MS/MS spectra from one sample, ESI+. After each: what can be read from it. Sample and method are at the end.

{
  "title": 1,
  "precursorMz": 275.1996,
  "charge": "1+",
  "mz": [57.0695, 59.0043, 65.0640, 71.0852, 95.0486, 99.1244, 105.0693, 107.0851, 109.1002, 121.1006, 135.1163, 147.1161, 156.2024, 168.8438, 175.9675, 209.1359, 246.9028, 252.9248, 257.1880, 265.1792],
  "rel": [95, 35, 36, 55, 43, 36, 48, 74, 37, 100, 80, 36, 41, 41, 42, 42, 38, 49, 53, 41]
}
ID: Composition C18H27O2+; not identified further. Estimated probability 0.98. It comes off at 108 s. Collision energy 35.
Peak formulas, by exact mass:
- 57.0695 C4H9+
- 71.0852 C5H11+
- 95.0486 C6H7O+
- 105.0693 C8H9+
- 107.0851 C8H11+
- 109.1002 C8H13+
- 121.1006 C9H13+
- 135.1163 C10H15+
- 147.1161 C11H15+
- 257.1880 C18H25O+
Candidates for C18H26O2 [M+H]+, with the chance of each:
- CC(=O)C=CC=C(C)C=CC1C(C)=CC(O)CC1(C)C 14%
- Tanzawaic acid B, CC1CC(C)C2C(C=CC(C)C2C=CC=CC(=O)O)C1 4%
- not listed 82%

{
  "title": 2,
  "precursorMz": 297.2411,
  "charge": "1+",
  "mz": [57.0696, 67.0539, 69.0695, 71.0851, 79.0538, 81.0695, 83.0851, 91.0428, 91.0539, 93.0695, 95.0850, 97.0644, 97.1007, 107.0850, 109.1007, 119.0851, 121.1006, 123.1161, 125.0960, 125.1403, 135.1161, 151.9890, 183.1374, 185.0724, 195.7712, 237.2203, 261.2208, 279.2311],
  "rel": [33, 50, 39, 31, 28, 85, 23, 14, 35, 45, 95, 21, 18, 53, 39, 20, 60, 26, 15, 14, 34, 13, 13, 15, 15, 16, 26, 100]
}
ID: Composition C18H33O3+; not identified further. Estimated probability 1.00. It comes off at 109 s. Collision energy 35.
Peak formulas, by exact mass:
- 57.0696 C4H9+
- 67.0539 C5H7+
- 69.0695 C5H9+
- 71.0851 C5H11+
- 79.0538 C6H7+
- 81.0695 C6H9+
- 83.0851 C6H11+
- 91.0539 C7H7+
- 93.0695 C7H9+
- 95.0850 C7H11+
- 97.0644 C6H9O+
- 97.1007 C7H13+
- 107.0850 C8H11+
- 109.1007 C8H13+
- 119.0851 C9H11+
- 121.1006 C9H13+
- 123.1161 C9H15+
- 125.0960 C8H13O+
- 135.1161 C10H15+
- 183.1374 C11H19O2+
- 237.2203 C16H29O+
- 261.2208 C18H29O+
- 279.2311 C18H31O2+

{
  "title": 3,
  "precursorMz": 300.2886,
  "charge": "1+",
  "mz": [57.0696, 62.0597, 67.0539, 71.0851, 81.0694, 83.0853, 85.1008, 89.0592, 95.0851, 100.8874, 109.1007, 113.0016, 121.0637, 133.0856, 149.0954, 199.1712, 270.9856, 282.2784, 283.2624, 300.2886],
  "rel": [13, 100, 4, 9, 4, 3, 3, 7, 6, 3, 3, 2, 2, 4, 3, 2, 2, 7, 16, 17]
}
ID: Putatively Palmitoylethanolamide (C18H37NO2, [M+H]+): CCCCCCCCCCCCCCCC(=O)NCCO Chain isomers are possible. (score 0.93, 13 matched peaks). It comes off at 109 s. Collision energy 35.
Peak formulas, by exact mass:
- 57.0696 C4H9+
- 62.0597 C2H8NO+
- 67.0539 C5H7+
- 71.0851 C5H11+
- 81.0694 C6H9+
- 83.0853 C6H11+
- 85.1008 C6H13+
- 95.0851 C7H11+
- 109.1007 C8H13+
- 282.2784 C18H36NO+
- 283.2624 C18H35O2+
- 300.2886 C18H38NO2+ precursor

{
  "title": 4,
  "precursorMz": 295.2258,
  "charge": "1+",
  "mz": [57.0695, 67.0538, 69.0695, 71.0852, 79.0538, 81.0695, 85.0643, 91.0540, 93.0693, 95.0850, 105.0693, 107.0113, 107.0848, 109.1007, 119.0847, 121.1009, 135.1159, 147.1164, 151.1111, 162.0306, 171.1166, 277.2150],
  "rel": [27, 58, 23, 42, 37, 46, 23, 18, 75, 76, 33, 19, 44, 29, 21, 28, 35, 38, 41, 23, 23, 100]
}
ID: Composition C18H31O3+; not identified further. Estimated probability 1.00. It comes off at 109 s. Collision energy 35.
Peak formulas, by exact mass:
- 57.0695 C4H9+
- 67.0538 C5H7+
- 69.0695 C5H9+
- 71.0852 C5H11+
- 79.0538 C6H7+
- 81.0695 C6H9+
- 85.0643 C5H9O+
- 91.0540 C7H7+
- 93.0693 C7H9+
- 95.0850 C7H11+
- 105.0693 C8H9+
- 107.0848 C8H11+
- 109.1007 C8H13+
- 119.0847 C9H11+
- 121.1009 C9H13+
- 135.1159 C10H15+
- 147.1164 C11H15+
- 151.1111 C10H15O+
- 277.2150 C18H29O2+

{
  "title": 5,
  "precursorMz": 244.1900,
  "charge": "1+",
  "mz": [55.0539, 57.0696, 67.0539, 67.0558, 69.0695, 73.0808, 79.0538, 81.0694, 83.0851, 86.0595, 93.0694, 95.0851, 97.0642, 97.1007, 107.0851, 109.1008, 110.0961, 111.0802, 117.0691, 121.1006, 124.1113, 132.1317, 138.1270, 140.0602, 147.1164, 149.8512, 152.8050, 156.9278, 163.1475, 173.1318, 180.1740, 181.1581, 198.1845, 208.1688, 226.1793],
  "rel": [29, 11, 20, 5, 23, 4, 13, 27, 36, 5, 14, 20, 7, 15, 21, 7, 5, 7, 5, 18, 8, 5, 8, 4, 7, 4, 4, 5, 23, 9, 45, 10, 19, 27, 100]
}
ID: C13H26NO3+; most likely C13H25NO3 as [M+H]+. No structure assigned. Estimated probability 0.96. It comes off at 120 s. Collision energy 35.
Peak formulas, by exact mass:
- 55.0539 C4H7+
- 57.0696 C4H9+
- 67.0539 C5H7+
- 69.0695 C5H9+
- 79.0538 C6H7+
- 81.0694 C6H9+
- 83.0851 C6H11+
- 86.0595 C4H8NO+
- 93.0694 C7H9+
- 95.0851 C7H11+
- 97.0642 C6H9O+
- 97.1007 C7H13+
- 107.0851 C8H11+
- 109.1008 C8H13+
- 110.0961 C7H12N+
- 111.0802 C7H11O+
- 117.0691 C9H9+
- 121.1006 C9H13+
- 124.1113 C8H14N+
- 138.1270 C9H16N+
- 147.1164 C11H15+
- 163.1475 C12H19+
- 173.1318 C13H17+
- 180.1740 C12H22N+
- 181.1581 C12H21O+
- 198.1845 C12H24NO+
- 208.1688 C13H22NO+
- 226.1793 C13H24NO2+
Candidates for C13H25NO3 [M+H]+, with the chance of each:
- 13-amino-13-oxotridecanoic acid, NC(=O)CCCCCCCCCCCC(=O)O (in silico) 21%
- not listed 79%

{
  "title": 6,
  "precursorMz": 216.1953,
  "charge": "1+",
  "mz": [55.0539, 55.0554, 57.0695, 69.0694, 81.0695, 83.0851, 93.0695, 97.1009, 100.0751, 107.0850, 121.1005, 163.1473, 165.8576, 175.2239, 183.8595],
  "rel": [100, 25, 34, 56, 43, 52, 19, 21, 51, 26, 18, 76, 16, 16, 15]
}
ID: Composition C12H26NO2+; not identified further. Estimated probability 1.00. It comes off at 122 s. Collision energy 35.
Peak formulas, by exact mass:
- 55.0539 C4H7+
- 57.0695 C4H9+
- 69.0694 C5H9+
- 81.0695 C6H9+
- 83.0851 C6H11+
- 93.0695 C7H9+
- 97.1009 C7H13+
- 100.0751 C5H10NO+
- 107.0850 C8H11+
- 121.1005 C9H13+
- 163.1473 C12H19+

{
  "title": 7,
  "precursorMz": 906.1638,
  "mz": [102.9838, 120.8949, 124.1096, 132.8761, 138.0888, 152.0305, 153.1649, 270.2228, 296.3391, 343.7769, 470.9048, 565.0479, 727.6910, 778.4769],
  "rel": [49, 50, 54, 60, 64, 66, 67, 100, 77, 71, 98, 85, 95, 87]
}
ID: No annotation. It comes off at 122 s. Collision energy 35.

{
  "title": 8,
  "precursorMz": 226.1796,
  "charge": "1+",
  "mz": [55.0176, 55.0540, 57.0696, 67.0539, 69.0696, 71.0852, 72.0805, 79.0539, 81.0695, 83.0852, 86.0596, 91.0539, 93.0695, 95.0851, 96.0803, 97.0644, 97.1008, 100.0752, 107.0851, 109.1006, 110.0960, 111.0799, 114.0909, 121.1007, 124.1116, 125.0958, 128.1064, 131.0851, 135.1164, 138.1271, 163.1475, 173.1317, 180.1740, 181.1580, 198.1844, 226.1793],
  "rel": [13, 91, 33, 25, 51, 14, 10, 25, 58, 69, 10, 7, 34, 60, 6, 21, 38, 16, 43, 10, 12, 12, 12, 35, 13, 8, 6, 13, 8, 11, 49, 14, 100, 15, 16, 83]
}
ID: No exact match. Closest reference: FA 13:1;O2 ([M+H-H2O]+ 227.1642), shifted by -0.9840 (+HN -O). Ion formula C13H24NO2+. Probably O replaced by NH (such as acid to amide); the site is not known. The formula is firmer than the structure. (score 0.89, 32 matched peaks). It comes off at 126 s. Collision energy 35.
Peak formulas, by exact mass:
- 55.0176 C3H3O+
- 55.0540 C4H7+
- 57.0696 C4H9+
- 67.0539 C5H7+
- 69.0696 C5H9+
- 71.0852 C5H11+
- 72.0805 C4H10N+
- 79.0539 C6H7+
- 81.0695 C6H9+
- 83.0852 C6H11+
- 93.0695 C7H9+
- 95.0851 C7H11+
- 96.0803 C6H10N+
- 97.0644 C6H9O+
- 97.1008 C7H13+
- 100.0752 C5H10NO+
- 107.0851 C8H11+
- 109.1006 C8H13+
- 110.0960 C7H12N+
- 111.0799 C7H11O+
- 114.0909 C6H12NO+
- 121.1007 C9H13+
- 124.1116 C8H14N+
- 125.0958 C8H13O+
- 128.1064 C7H14NO+
- 135.1164 C10H15+
- 138.1271 C9H16N+
- 163.1475 C12H19+
- 180.1740 C12H22N+
- 181.1580 C12H21O+
- 226.1793 C13H24NO2+ precursor

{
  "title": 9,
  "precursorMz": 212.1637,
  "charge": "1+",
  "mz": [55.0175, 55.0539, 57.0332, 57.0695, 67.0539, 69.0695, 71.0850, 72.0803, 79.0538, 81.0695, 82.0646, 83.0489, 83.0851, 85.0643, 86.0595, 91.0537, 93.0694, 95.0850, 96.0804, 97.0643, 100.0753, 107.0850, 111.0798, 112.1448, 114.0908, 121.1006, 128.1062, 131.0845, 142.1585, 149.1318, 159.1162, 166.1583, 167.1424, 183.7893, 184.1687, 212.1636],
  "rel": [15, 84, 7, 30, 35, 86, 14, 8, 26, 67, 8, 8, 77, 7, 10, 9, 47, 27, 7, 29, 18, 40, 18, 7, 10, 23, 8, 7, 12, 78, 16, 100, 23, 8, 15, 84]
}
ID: Level 3: related to the [M+H-H2O]+ ion of Dodecanedioic acid, O=C(O)CCCCCCCCCCC(=O)O, with +HN -O (-0.9840 Da). That gives C12H22NO2+. The link is tentative. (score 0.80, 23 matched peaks). It comes off at 128 s. Collision energy 35.
Peak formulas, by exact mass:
- 55.0539 C4H7+
- 57.0332 C3H5O+
- 57.0695 C4H9+
- 67.0539 C5H7+
- 69.0695 C5H9+
- 71.0850 C5H11+
- 79.0538 C6H7+
- 81.0695 C6H9+
- 82.0646 C5H8N+
- 83.0489 C5H7O+
- 83.0851 C6H11+
- 85.0643 C5H9O+
- 91.0537 C7H7+
- 93.0694 C7H9+
- 95.0850 C7H11+
- 96.0804 C6H10N+
- 97.0643 C6H9O+
- 107.0850 C8H11+
- 111.0798 C7H11O+
- 114.0908 C6H12NO+
- 121.1006 C9H13+
- 131.0845 C10H11+
- 149.1318 C11H17+
- 159.1162 C12H15+
- 166.1583 C11H20N+
- 167.1424 C11H19O+
- 212.1636 C12H22NO2+ precursor

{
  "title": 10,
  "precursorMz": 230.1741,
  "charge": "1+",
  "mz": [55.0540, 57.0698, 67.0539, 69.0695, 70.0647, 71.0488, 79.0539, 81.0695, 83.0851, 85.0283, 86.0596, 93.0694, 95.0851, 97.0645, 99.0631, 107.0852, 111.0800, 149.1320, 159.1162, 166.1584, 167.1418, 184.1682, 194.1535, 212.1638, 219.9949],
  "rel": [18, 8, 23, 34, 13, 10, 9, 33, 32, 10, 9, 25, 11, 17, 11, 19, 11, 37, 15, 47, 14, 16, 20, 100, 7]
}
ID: C12H24NO3+; most likely C12H23NO3 as [M+H]+. No structure assigned. Class: Fatty Acyls. Estimated probability 0.93. It comes off at 130 s. Collision energy 35.
Peak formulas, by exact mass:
- 55.0540 C4H7+
- 57.0698 C4H9+
- 67.0539 C5H7+
- 69.0695 C5H9+
- 70.0647 C4H8N+
- 71.0488 C4H7O+
- 79.0539 C6H7+
- 81.0695 C6H9+
- 83.0851 C6H11+
- 85.0283 C4H5O2+
- 86.0596 C4H8NO+
- 93.0694 C7H9+
- 95.0851 C7H11+
- 97.0645 C6H9O+
- 107.0852 C8H11+
- 111.0800 C7H11O+
- 149.1320 C11H17+
- 159.1162 C12H15+
- 166.1584 C11H20N+
- 167.1418 C11H19O+
- 184.1682 C11H22NO+
- 194.1535 C12H20NO+
- 212.1638 C12H22NO2+
Candidates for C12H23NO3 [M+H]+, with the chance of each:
- 12-amino-12-oxododecanoic acid, NC(=O)CCCCCCCCCCC(=O)O (in silico) 21%
- not listed 79%

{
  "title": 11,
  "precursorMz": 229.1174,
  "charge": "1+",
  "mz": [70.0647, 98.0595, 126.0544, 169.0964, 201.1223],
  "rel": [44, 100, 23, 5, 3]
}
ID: C10H17N2O4+; most likely C10H16N2O4 as [M+H]+. No structure assigned. Estimated probability 0.98. It comes off at 132 s. Collision energy 35.
Peak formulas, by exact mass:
- 70.0647 C4H8N+
- 98.0595 C5H8NO+
- 126.0544 C6H8NO2+
- 169.0964 C8H13N2O2+
Candidates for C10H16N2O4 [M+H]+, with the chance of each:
- methyl 2-[[2-(2-oxopyrrolidin-1-yl)acetyl]amino]propanoate, COC(=O)C(C)NC(=O)CN1CCCC1=O 8%
- COC(=O)C(C)NC(=O)C1CCCN1C=O (in silico) 5%
- not listed 87%

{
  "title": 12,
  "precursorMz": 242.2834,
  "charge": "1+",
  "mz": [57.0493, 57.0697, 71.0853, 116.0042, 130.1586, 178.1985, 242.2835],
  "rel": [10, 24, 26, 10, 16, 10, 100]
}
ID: Composition C16H36N+; not identified further. Estimated probability 1.00. It comes off at 134 s. Collision energy 35.
Peak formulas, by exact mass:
- 57.0697 C4H9+
- 71.0853 C5H11+
- 130.1586 C8H20N+
- 242.2835 C16H36N+ precursor

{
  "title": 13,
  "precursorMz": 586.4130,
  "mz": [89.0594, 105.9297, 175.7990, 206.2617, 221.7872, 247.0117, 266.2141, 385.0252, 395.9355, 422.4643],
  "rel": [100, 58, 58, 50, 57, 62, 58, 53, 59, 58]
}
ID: Not annotated. It comes off at 135 s. Collision energy 35.

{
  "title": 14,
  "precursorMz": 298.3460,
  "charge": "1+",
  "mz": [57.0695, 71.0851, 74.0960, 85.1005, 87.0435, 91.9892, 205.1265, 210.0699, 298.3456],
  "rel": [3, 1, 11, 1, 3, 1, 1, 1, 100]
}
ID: Composition C20H44N+; not identified further. Estimated probability 1.00. It comes off at 135 s. Collision energy 35.
Peak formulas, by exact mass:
- 57.0695 C4H9+
- 71.0851 C5H11+
- 74.0960 C4H12N+
- 85.1005 C6H13+
- 298.3456 C20H44N+ precursor

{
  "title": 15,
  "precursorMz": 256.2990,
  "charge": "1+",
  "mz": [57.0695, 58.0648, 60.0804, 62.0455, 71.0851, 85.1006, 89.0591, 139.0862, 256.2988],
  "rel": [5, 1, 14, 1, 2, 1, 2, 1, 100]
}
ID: Trimethyltetradecylammonium, CCCCCCCCCCCCCC[N+](C)(C)C or a close isomer (C17H38N, [M]+). Estimated probability 0.94. It comes off at 136 s. Collision energy 35.
Peak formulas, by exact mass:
- 57.0695 C4H9+
- 58.0648 C3H8N+
- 60.0804 C3H10N+
- 71.0851 C5H11+
- 85.1006 C6H13+
- 256.2988 C17H38N+ precursor
Candidates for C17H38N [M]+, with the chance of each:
- Trimethyltetradecylammonium, CCCCCCCCCCCCCC[N+](C)(C)C 94%
- not listed 6%

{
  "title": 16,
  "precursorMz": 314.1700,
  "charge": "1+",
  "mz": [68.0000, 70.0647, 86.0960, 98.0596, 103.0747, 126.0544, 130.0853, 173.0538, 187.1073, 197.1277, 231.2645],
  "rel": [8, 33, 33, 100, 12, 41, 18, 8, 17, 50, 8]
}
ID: C14H24N3O5+; most likely C14H23N3O5 as [M+H]+. No structure assigned. Class: Carboxylic acids and derivatives. Estimated probability 0.92. It comes off at 136 s. Collision energy 35.
Peak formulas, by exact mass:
- 70.0647 C4H8N+
- 86.0960 C5H12N+
- 98.0596 C5H8NO+
- 103.0747 C5H11O2+
- 126.0544 C6H8NO2+
- 130.0853 C6H12NO2+
- 173.0538 C6H9N2O4+
- 187.1073 C8H15N2O3+
- 197.1277 C10H17N2O2+

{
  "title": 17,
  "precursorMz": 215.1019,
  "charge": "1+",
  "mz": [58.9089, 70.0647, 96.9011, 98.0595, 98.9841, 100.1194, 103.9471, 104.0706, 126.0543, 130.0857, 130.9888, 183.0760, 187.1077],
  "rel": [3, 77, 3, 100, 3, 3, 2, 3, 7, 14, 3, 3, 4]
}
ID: C9H15N2O4+; most likely C9H14N2O4 as [M+H]+. No structure assigned. Class: Carboxylic acids and derivatives. Estimated probability 0.98. It comes off at 139 s. Collision energy 35.
Peak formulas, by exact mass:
- 70.0647 C4H8N+
- 98.0595 C5H8NO+
- 126.0543 C6H8NO2+
- 130.0857 C6H12NO2+
- 187.1077 C8H15N2O3+
Candidates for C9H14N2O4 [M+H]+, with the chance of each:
- CC(NC(=O)C1CCCN1C=O)C(=O)O (in silico) 19%
- not listed 81%

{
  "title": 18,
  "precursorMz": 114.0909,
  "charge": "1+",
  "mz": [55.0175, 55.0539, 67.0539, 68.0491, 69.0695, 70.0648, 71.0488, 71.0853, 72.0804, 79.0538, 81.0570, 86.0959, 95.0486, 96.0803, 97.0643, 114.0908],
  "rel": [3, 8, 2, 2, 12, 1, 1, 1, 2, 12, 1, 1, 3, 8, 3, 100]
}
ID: Composition C6H12NO+; not identified further. Estimated probability 1.00. It comes off at 139 s. Collision energy 35.
Peak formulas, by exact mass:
- 55.0175 C3H3O+
- 55.0539 C4H7+
- 67.0539 C5H7+
- 68.0491 C4H6N+
- 69.0695 C5H9+
- 70.0648 C4H8N+
- 71.0488 C4H7O+
- 71.0853 C5H11+
- 72.0804 C4H10N+
- 79.0538 C6H7+
- 86.0959 C5H12N+
- 96.0803 C6H10N+
- 97.0643 C6H9O+
- 114.0908 C6H12NO+ precursor

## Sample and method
Species: Homo sapiens
Mass spectrometer: Obitrap ID-X Tribrid
Study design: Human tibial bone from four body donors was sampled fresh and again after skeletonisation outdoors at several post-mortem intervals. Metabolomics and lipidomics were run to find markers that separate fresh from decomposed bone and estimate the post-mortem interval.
Method: HILIC, positive ESI, metabolomics
Clinical group: deceased body donor
Time: 790 days post-mortem
Material: tibial bone
Decomposition stage: Skeletonised
Project: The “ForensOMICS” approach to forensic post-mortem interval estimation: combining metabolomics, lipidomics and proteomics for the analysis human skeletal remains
